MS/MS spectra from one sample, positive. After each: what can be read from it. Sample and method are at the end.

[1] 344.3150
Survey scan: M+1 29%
57.071 ... 41 <C4H9+>
69.071 ... 34 <C5H9+>
71.086 ... 19 <C5H11+>
74.098 ... 25
81.071 ... 23 <C6H9+>
83.086 ... 30 <C6H11+>
87.045 ... 26 <C4H7O2+>
88.076 ... 17
89.060 ... 100
95.086 ... 36 <C7H11+>
97.102 ... 20 <C7H13+>
109.101 ... 34 <C8H13+>
111.011 ... 36
111.118 ... 19 <C8H15+>
115.039 ... 17 <C5H7O3+>
121.101 ... 28 <C9H13+>
123.116 ... 17 <C9H15+>
133.086 ... 56
135.117 ... 19 <C10H15+>
138.018 ... 80
147.116 ... 25
163.148 ... 18 <C12H19+>
177.113 ... 28
218.080 ... 16
240.233 ... 85 <C15H30NO+>
241.236 ... 22
261.249 ... 16
312.328 ... 20
ID: The ion is C20H42NO3+. Estimated probability 0.93. RT 1006 s. CE 30.

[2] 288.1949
57.071 ... 23 <C4H9+>
59.050 ... 5 <C3H7O+>
60.092 ... 6
69.071 ... 18 <C5H9+>
71.086 ... 17 <C5H11+>
81.071 ... 14 <C6H9+>
83.086 ... 24 <C6H11+>
88.076 ... 6
95.086 ... 13 <C7H11+>
96.996 ... 7
97.102 ... 11 <C7H13+>
107.049 ... 17 <C7H7O+>
109.101 ... 22 <C8H13+>
111.118 ... 16 <C8H15+>
119.086 ... 100 <C9H11+>
121.102 ... 7 <C9H13+>
123.116 ... 11 <C9H15+>
133.101 ... 6 <C10H13+>
135.082 ... 37 <C9H11O+>
137.133 ... 6 <C10H17+>
139.111 ... 8
141.128 ... 6 <C9H17O+>
177.068 ... 6
217.194 ... 7
225.221 ... 22
226.179 ... 6
235.207 ... 7
246.186 ... 6 <C16H24NO+ (loss of C2H2O)>
ID: C18H26NO2+; most likely C18H22O2 as [M+NH4]+. No structure assigned. Estimated probability 0.95. RT 1013 s. CE 30.
Chance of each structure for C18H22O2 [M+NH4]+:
- Dicumyl peroxide, CC(C)(OOC(C)(C)c1ccccc1)c1ccccc1, p=12%
- none of these, p=88%

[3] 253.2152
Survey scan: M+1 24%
55.055 ... 38 <C4H7+>
57.071 ... 45 <C4H9+>
67.055 ... 27 <C5H7+>
69.071 ... 100 <C5H9+>
71.086 ... 23 <C5H11+>
81.071 ... 62 <C6H9+>
83.086 ... 71 <C6H11+>
85.065 ... 11 <C5H9O+>
91.055 ... 7 <C7H7+>
93.071 ... 10 <C7H9+>
95.086 ... 81 <C7H11+>
97.102 ... 54 <C7H13+>
98.984 ... 19
105.070 ... 9 <C8H9+>
107.086 ... 13 <C8H11+>
109.101 ... 48 <C8H13+>
111.117 ... 14 <C8H15+>
119.086 ... 18 <C9H11+>
121.101 ... 16 <C9H13+>
123.118 ... 27 <C9H15+>
133.101 ... 24 <C10H13+>
135.117 ... 11 <C10H15+>
137.132 ... 14 <C10H17+>
141.128 ... 8 <C9H17O+>
147.117 ... 17
151.112 ... 7 <C10H15O+>
161.133 ... 9
197.116 ... 9
ID: The ion is C16H29O2+. Class: Fatty Acyls. Estimated probability 1.00. RT 1020 s. CE 30.

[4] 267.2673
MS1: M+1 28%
55.055 ... 15 <C4H7+>
57.071 ... 100 <C4H9+>
67.055 ... 32 <C5H7+>
69.071 ... 35 <C5H9+>
71.086 ... 82 <C5H11+>
72.090 ... 2
81.071 ... 52 <C6H9+>
83.086 ... 37 <C6H11+>
85.102 ... 46 <C6H13+>
93.071 ... 2
95.086 ... 85 <C7H11+>
96.090 ... 3
97.102 ... 33 <C7H13+>
99.081 ... 4
107.086 ... 4 <C8H11+>
109.101 ... 46 <C8H13+>
111.118 ... 11 <C8H15+>
123.118 ... 20 <C9H15+>
127.112 ... 3
133.102 ... 3
135.117 ... 3
136.062 ... 7
137.133 ... 8 <C10H17+>
147.116 ... 2
151.149 ... 3
233.228 ... 2
ID: The ion is C18H35O+. Class: Fatty Acyls. Estimated probability 1.00. RT 1027 s. CE 30.

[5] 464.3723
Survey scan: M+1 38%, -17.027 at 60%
55.055 ... 7 <C4H7+>
57.071 ... 52 <C4H9+>
69.071 ... 10 <C5H9+>
71.086 ... 100 <C5H11+>
74.097 ... 14
81.071 ... 7 <C6H9+>
85.102 ... 57 <C6H13+>
95.086 ... 9 <C7H11+>
97.102 ... 7 <C7H13+>
109.101 ... 12 <C8H13+>
126.078 ... 6
133.102 ... 7 <C10H13+>
149.023 ... 71 <C8H5O3+>
155.108 ... 6 <C9H15O2+>
156.999 ... 8
189.169 ... 6
409.279 ... 9
455.132 ... 6
ID: The ion is C28H50NO4+. Estimated probability 1.00. RT 1009 s. CE 30.

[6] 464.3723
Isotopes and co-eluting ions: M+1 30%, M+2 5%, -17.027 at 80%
57.071 ... 60 <C4H9+>
69.071 ... 12 <C5H9+>
71.086 ... 100 <C5H11+>
74.097 ... 14
81.071 ... 10
83.086 ... 12 <C6H11+>
85.102 ... 66 <C6H13+>
88.076 ... 10
95.086 ... 20 <C7H11+>
109.101 ... 12 <C8H13+>
121.101 ... 12 <C9H13+>
123.118 ... 11 <C9H15+>
127.073 ... 11
133.101 ... 7 <C10H13+>
135.882 ... 7
137.096 ... 9 <C9H13O+>
149.023 ... 87 <C8H5O3+>
151.149 ... 8 <C11H19+>
155.108 ... 8 <C9H15O2+>
167.035 ... 9 <C8H7O4+>
183.887 ... 7
223.063 ... 10
243.923 ... 7
300.064 ... 8
409.279 ... 17
ID: The ion is C28H50NO4+. Estimated probability 1.00. RT 1020 s. CE 30.

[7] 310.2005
57.071 ... 42 <C4H9+>
67.055 ... 11 <C5H7+>
69.070 ... 32 <C5H9+>
71.086 ... 20 <C5H11+>
81.071 ... 32 <C6H9+>
83.086 ... 40 <C6H11+>
85.102 ... 14 <C6H13+>
95.086 ... 37 <C7H11+>
97.101 ... 31 <C7H13+>
107.050 ... 23 <C7H7O+>
109.101 ... 51 <C8H13+>
111.118 ... 23 <C8H15+>
114.092 ... 14
121.102 ... 17 <C9H13+>
123.118 ... 24 <C9H15+>
135.117 ... 21 <C10H15+>
137.133 ... 11 <C10H17+>
149.059 ... 30
151.149 ... 13 <C11H19+>
181.086 ... 56 <C10H13O3+>
209.117 ... 26
219.174 ... 45 <C15H23O+ (loss of C2H5NO3)>
236.878 ... 11
237.114 ... 22 <C13H17O4+ (loss of C4H11N)>
247.170 ... 100 <C16H23O2+ (loss of CH5NO2)>
264.874 ... 26
275.275 ... 14
282.884 ... 13
ID: C17H28NO4+; most likely C17H24O4 as [M+NH4]+. No structure assigned. Estimated probability 0.92. RT 1014 s. CE 30.

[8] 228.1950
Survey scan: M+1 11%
55.055 ... 15 <C4H7+>
57.071 ... 12 <C4H9+>
67.055 ... 24 <C5H7+>
69.071 ... 33 <C5H9+>
70.028 ... 9
71.050 ... 11 <C4H7O+>
73.040 ... 9
81.071 ... 41 <C6H9+>
83.086 ... 61 <C6H11+>
85.065 ... 9 <C5H9O+>
93.071 ... 14 <C7H9+>
95.086 ... 100 <C7H11+>
97.102 ... 37 <C7H13+>
99.081 ... 8 <C6H11O+>
107.086 ... 10 <C8H11+>
109.101 ... 83 <C8H13+>
111.081 ... 17 <C7H11O+>
119.085 ... 19 <C9H11+>
121.101 ... 13 <C9H13+>
123.117 ... 12 <C9H15+>
133.101 ... 24 <C10H13+ (loss of C3H13NO2)>
135.118 ... 10 <C10H15+ (loss of C3H11NO2)>
137.096 ... 16
147.116 ... 13
149.132 ... 10
151.149 ... 17 <C11H19+ (loss of C2H7NO2)>
175.149 ... 82 <C13H19+ (loss of 2 H2O + NH3)>
193.159 ... 31 <C13H21O+ (loss of H2O + NH3)>
ID: The ion is C13H26NO2+. Class: Fatty Acyls. Estimated probability 1.00. RT 1022 s. CE 30.

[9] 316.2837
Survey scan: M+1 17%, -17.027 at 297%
55.055 ... 15 <C4H7+>
57.071 ... 66 <C4H9+>
69.071 ... 68 <C5H9+>
71.086 ... 57 <C5H11+>
81.071 ... 48 <C6H9+>
83.086 ... 84 <C6H11+>
85.102 ... 40 <C6H13+>
95.086 ... 48 <C7H11+>
97.102 ... 100 <C7H13+>
99.081 ... 24 <C6H11O+>
109.101 ... 53 <C8H13+>
111.117 ... 60 <C8H15+>
113.097 ... 34 <C7H13O+>
121.102 ... 23 <C9H13+>
123.117 ... 29 <C9H15+>
125.132 ... 21 <C9H17+>
133.101 ... 20 <C10H13+>
135.117 ... 18 <C10H15+>
137.133 ... 18 <C10H17+>
147.118 ... 17 <C11H15+>
149.132 ... 19
163.148 ... 23 <C12H19+>
175.149 ... 18
245.225 ... 31
253.252 ... 26
263.239 ... 27 <C18H31O+ (loss of 2 H2O + NH3)>
281.248 ... 20 <C18H33O2+ (loss of H2O + NH3)>
299.256 ... 58
ID: The ion is C18H38NO3+. Estimated probability 1.00. RT 1016 s. CE 30.

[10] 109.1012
67.055 ... 84 <C5H7+ (loss of C3H6)>
81.071 ... 58 <C6H9+ (loss of C2H4)>
109.101 ... 100 <precursor>
ID: The ion is C8H13+. Estimated probability 1.00. RT 1007 s. CE 30.

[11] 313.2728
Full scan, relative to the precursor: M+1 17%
57.071 ... 33 <C4H9+>
67.055 ... 10 <C5H7+>
69.071 ... 39 <C5H9+>
71.086 ... 24 <C5H11+>
81.071 ... 23 <C6H9+>
83.086 ... 51 <C6H11+>
85.065 ... 15 <C5H9O+>
91.055 ... 100 <C7H7+>
95.086 ... 36 <C7H11+>
97.102 ... 45 <C7H13+>
99.081 ... 22 <C6H11O+>
107.086 ... 10 <C8H11+>
109.101 ... 32 <C8H13+>
111.118 ... 24 <C8H15+>
121.101 ... 10 <C9H13+>
123.118 ... 17 <C9H15+>
137.133 ... 12 <C10H17+>
149.023 ... 36
149.132 ... 11
163.148 ... 11 <C12H19+>
165.126 ... 9
201.089 ... 17
235.240 ... 10
245.226 ... 9
253.251 ... 10
257.152 ... 13
263.238 ... 11 <C18H31O+ (loss of CH6O2)>
299.060 ... 34
ID: The ion is C19H37O3+. Class: Fatty Acyls. Estimated probability 1.00. RT 1014 s. CE 30.
Chance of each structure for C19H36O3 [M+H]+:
- CCCCCCCCC1OC1CCCCCCCC(=O)OC, p=11%
- none of these, p=89%

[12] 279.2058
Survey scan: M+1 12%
57.071 ... 9 <C4H9+>
69.071 ... 2
73.041 ... 5 <C2H5N2O+>
81.071 ... 2
83.086 ... 3
95.086 ... 4
97.065 ... 2
123.118 ... 2
149.023 ... 48
163.112 ... 9 <C11H15O+>
195.081 ... 2
208.882 ... 3
219.174 ... 100 <C15H23O+ (loss of CH4N2O)>
220.178 ... 7
223.076 ... 7
226.894 ... 3
232.924 ... 3
236.878 ... 2
ID: C16H27N2O2+; most likely C16H26N2O2 as [M+H]+. No structure assigned. Class: Benzene and substituted derivatives. Estimated probability 0.97. RT 1020 s. CE 30.
Chance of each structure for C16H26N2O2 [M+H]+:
- (3,5-ditert-butyl-4-hydroxyphenyl)methylurea, CC(C)(C)c1cc(CNC(N)=O)cc(C(C)(C)C)c1O, p=26%
- CN(Cc1cc(C(C)(C)C)c(O)c(C(C)(C)C)c1)N=O (in silico), p=12%
- none of these, p=62%

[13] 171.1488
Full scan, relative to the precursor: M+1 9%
69.071 ... 1
70.943 ... 1
72.045 ... 18 <C3H6NO+ (loss of C6H13N)>
83.086 ... 4 <C6H11+ (loss of C3H8N2O)>
89.072 ... 43 <C3H9N2O+ (loss of C6H10)>
92.050 ... 2 <C6H6N+ (loss of C3H13NO)>
93.058 ... 2
108.941 ... 1
110.957 ... 2
111.969 ... 2
139.963 ... 1
171.149 ... 100 <precursor>
ID: The ion is C9H19N2O+. Estimated probability 1.00. RT 1010 s. CE 30.

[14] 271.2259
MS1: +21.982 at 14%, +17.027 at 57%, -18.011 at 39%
55.055 ... 36 <C4H7+>
57.071 ... 29 <C4H9+>
67.055 ... 20 <C5H7+>
69.071 ... 100 <C5H9+>
71.086 ... 14 <C5H11+>
81.071 ... 61 <C6H9+>
83.086 ... 91 <C6H11+>
85.102 ... 12 <C6H13+>
93.071 ... 16 <C7H9+>
95.086 ... 77 <C7H11+>
97.102 ... 64 <C7H13+>
107.086 ... 16 <C8H11+>
109.101 ... 56 <C8H13+>
111.117 ... 26 <C8H15+>
119.086 ... 28 <C9H11+>
121.101 ... 22 <C9H13+>
123.118 ... 27 <C9H15+>
133.101 ... 36 <C10H13+>
135.117 ... 26 <C10H15+>
137.096 ... 20 <C9H13O+>
147.118 ... 27 <C11H15+>
149.132 ... 12
151.112 ... 14
161.133 ... 19
217.194 ... 29
225.222 ... 12 <C15H29O+ (loss of CH2O2)>
244.264 ... 13
254.248 ... 11
ID: The ion is C16H31O3+. Estimated probability 1.00. RT 1020 s. CE 30.

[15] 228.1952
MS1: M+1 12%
55.055 ... 12 <C4H7+>
57.071 ... 6 <C4H9+>
67.055 ... 22 <C5H7+>
69.071 ... 25 <C5H9+>
71.050 ... 6 <C4H7O+>
73.040 ... 6
81.071 ... 36 <C6H9+>
83.086 ... 51 <C6H11+>
85.065 ... 8 <C5H9O+>
93.070 ... 10 <C7H9+>
95.086 ... 100 <C7H11+>
97.102 ... 34 <C7H13+>
107.086 ... 7 <C8H11+>
109.101 ... 71 <C8H13+>
111.081 ... 16 <C7H11O+>
119.085 ... 13 <C9H11+>
121.101 ... 8 <C9H13+>
123.117 ... 11 <C9H15+>
133.101 ... 22 <C10H13+ (loss of C3H13NO2)>
135.117 ... 8 <C10H15+ (loss of C3H11NO2)>
137.096 ... 12
147.118 ... 13 <C11H15+ (loss of C2H11NO2)>
149.132 ... 8 <C11H17+ (loss of C2H9NO2)>
151.149 ... 15 <C11H19+ (loss of C2H7NO2)>
175.149 ... 74 <C13H19+ (loss of 2 H2O + NH3)>
193.159 ... 28 <C13H21O+ (loss of H2O + NH3)>
210.185 ... 7
211.169 ... 8
ID: The ion is C13H26NO2+. Class: Fatty Acyls. Estimated probability 1.00. RT 1012 s. CE 30.

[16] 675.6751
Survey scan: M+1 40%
55.055 ... 13 <C4H7+>
57.071 ... 36 <C4H9+>
67.055 ... 12 <C5H7+>
69.071 ... 44 <C5H9+>
71.086 ... 36 <C5H11+>
81.071 ... 35 <C6H9+>
83.086 ... 59 <C6H11+>
85.102 ... 23 <C6H13+>
89.060 ... 13
95.086 ... 42 <C7H11+>
97.102 ... 68 <C7H13+>
100.076 ... 19 <C5H10NO+>
109.101 ... 34 <C8H13+>
111.118 ... 42 <C8H15+>
114.092 ... 24 <C6H12NO+>
121.101 ... 23 <C9H13+>
123.118 ... 19 <C9H15+>
125.096 ... 16 <C8H13O+>
128.108 ... 26 <C7H14NO+>
135.117 ... 30 <C10H15+>
137.133 ... 14 <C10H17+>
142.122 ... 11 <C8H16NO+>
149.132 ... 26 <C11H17+>
163.148 ... 19 <C12H19+>
177.164 ... 13 <C13H21+>
303.304 ... 54
321.313 ... 61
338.343 ... 100 <C22H44NO+>
ID: The ion is C44H87N2O2+. Estimated probability 0.99. RT 1015 s. CE 30.

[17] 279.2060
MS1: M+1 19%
57.071 ... 7 <C4H9+>
73.040 ... 4 <C2H5N2O+>
95.086 ... 4
121.101 ... 2
135.117 ... 2
149.023 ... 36
150.027 ... 2
163.113 ... 8 <C11H15O+>
208.882 ... 3
219.175 ... 100 <C15H23O+ (loss of CH4N2O)>
220.178 ... 7
223.076 ... 6
226.894 ... 3
232.921 ... 3
ID: C16H27N2O2+; most likely C16H26N2O2 as [M+H]+. No structure assigned. Estimated probability 0.97. RT 1008 s. CE 30.
Chance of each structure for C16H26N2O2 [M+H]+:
- (3,5-ditert-butyl-4-hydroxyphenyl)methylurea, CC(C)(C)c1cc(CNC(N)=O)cc(C(C)(C)C)c1O, p=26%
- CN(Cc1cc(C(C)(C)C)c(O)c(C(C)(C)C)c1)N=O (in silico), p=12%
- none of these, p=62%

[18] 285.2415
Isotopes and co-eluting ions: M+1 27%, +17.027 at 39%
55.055 ... 20 <C4H7+>
57.071 ... 72 <C4H9+>
67.055 ... 24 <C5H7+>
69.071 ... 59 <C5H9+>
71.086 ... 32 <C5H11+>
73.041 ... 19
74.061 ... 14
81.070 ... 57 <C6H9+>
83.086 ... 63 <C6H11+>
85.065 ... 21 <C5H9O+>
95.086 ... 100 <C7H11+>
97.101 ... 54 <C7H13+>
99.082 ... 21 <C6H11O+>
107.086 ... 14 <C8H11+>
109.101 ... 76 <C8H13+>
111.118 ... 33 <C8H15+>
121.102 ... 18 <C9H13+>
123.118 ... 41 <C9H15+>
133.101 ... 25 <C10H13+>
135.117 ... 20 <C10H15+>
137.133 ... 20 <C10H17+>
147.118 ... 14 <C11H15+>
153.954 ... 13
161.133 ... 15
217.194 ... 19
225.221 ... 74 <C15H29O+ (loss of C2H4O2)>
240.233 ... 13
253.213 ... 13
ID: The ion is C17H33O3+. Estimated probability 1.00. RT 1013 s. CE 30.

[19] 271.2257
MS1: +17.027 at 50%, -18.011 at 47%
55.055 ... 12 <C4H7+>
57.071 ... 32 <C4H9+>
62.061 ... 42
67.055 ... 11 <C5H7+>
69.071 ... 37 <C5H9+>
71.086 ... 18 <C5H11+>
81.071 ... 42 <C6H9+>
83.086 ... 41 <C6H11+>
85.102 ... 14 <C6H13+>
90.055 ... 9
95.086 ... 57 <C7H11+>
97.102 ... 38 <C7H13+>
99.081 ... 9 <C6H11O+>
107.086 ... 12 <C8H11+>
109.101 ... 40 <C8H13+>
111.118 ... 20 <C8H15+>
121.101 ... 17 <C9H13+>
123.118 ... 20 <C9H15+>
133.101 ... 12 <C10H13+>
135.117 ... 14 <C10H15+>
137.096 ... 11 <C9H13O+>
139.113 ... 9 <C9H15O+>
147.118 ... 9 <C11H15+>
210.185 ... 15
225.221 ... 100 <C15H29O+ (loss of CH2O2)>
235.207 ... 11 <C16H27O+ (loss of 2 H2O)>
244.263 ... 12
254.248 ... 12
ID: C16H31O3+; most likely C16H30O3 as [M+H]+. No structure assigned. Class: Fatty Acyls. Estimated probability 0.95. RT 1010 s. CE 30.
Chance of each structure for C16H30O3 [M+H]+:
- 5-Oxohexadecanoic acid, CCCCCCCCCCCC(=O)CCCC(=O)O, p=38%
- none of these, p=62%

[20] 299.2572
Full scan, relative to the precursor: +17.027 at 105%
55.055 ... 10 <C4H7+>
57.071 ... 34 <C4H9+>
67.055 ... 19 <C5H7+>
69.071 ... 38 <C5H9+>
71.086 ... 18 <C5H11+>
81.071 ... 57 <C6H9+>
83.086 ... 68 <C6H11+>
85.065 ... 9 <C5H9O+>
89.060 ... 10
93.071 ... 8 <C7H9+>
95.086 ... 100 <C7H11+>
97.102 ... 41 <C7H13+>
107.086 ... 9 <C8H11+>
109.101 ... 65 <C8H13+>
111.117 ... 23 <C8H15+>
121.102 ... 15 <C9H13+>
123.116 ... 36 <C9H15+>
133.101 ... 11 <C10H13+>
135.117 ... 14 <C10H15+>
137.133 ... 19 <C10H17+>
147.118 ... 12 <C11H15+>
149.132 ... 8
151.112 ... 9 <C10H15O+>
161.133 ... 8 <C12H17+>
165.163 ... 8
221.226 ... 12 <C16H29+ (loss of C2H6O3)>
239.237 ... 11 <C16H31O+ (loss of C2H4O2)>
245.225 ... 14
ID: The ion is C18H35O3+. Estimated probability 1.00. RT 1008 s. CE 30.

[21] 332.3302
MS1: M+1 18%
57.071 ... 5 <C4H9+>
58.066 ... 6 <C3H8N+>
69.071 ... 2
71.086 ... 5 <C5H11+>
81.071 ... 4 <C6H9+>
83.050 ... 2
85.102 ... 3 <C6H13+>
91.055 ... 14 <C7H7+>
95.086 ... 5 <C7H11+>
97.102 ... 2
98.985 ... 7
109.101 ... 4 <C8H13+>
119.086 ... 61 <C9H11+>
120.090 ... 3
123.116 ... 2
149.061 ... 9
156.999 ... 2
169.085 ... 2
181.070 ... 4
197.067 ... 3
212.237 ... 11 <C14H30N+>
223.063 ... 9
225.042 ... 2
237.134 ... 2
238.135 ... 4
240.268 ... 15
299.060 ... 2
332.333 ... 100 <precursor>
ID: The ion is C23H42N+. Estimated probability 0.97. RT 1021 s. CE 30.

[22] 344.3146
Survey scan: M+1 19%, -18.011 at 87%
52.052 ... 14
57.071 ... 98 <C4H9+>
67.055 ... 18 <C5H7+>
69.071 ... 45 <C5H9+>
71.086 ... 54 <C5H11+>
81.071 ... 28 <C6H9+>
83.086 ... 52 <C6H11+>
85.102 ... 33 <C6H13+>
88.077 ... 15
89.060 ... 100
91.862 ... 15
93.037 ... 14
95.086 ... 65 <C7H11+>
96.090 ... 15
97.102 ... 44 <C7H13+>
109.101 ... 30 <C8H13+>
111.011 ... 25
111.118 ... 18 <C8H15+>
121.102 ... 18 <C9H13+>
123.116 ... 38 <C9H15+>
133.086 ... 61
137.096 ... 17 <C9H13O+>
147.082 ... 17
149.134 ... 25 <C11H17+>
156.139 ... 17 <C9H18NO+>
177.111 ... 18
240.233 ... 65 <C15H30NO+>
241.236 ... 30
ID: The ion is C20H42NO3+. Estimated probability 0.93. RT 1027 s. CE 30.

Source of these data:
Source: Homo sapiens
Instrument: Agilent 6545 QTOF
Sample metadata: genotype: control (empty vector); material: breast cancer cells; strain: MDA-MB-231; extract: 80% methanol; chromatography: Reversed phase; Agilent InfityLab Poroshell 120 SB-C18 (100 x 2.1mm, 2.7um)
Project: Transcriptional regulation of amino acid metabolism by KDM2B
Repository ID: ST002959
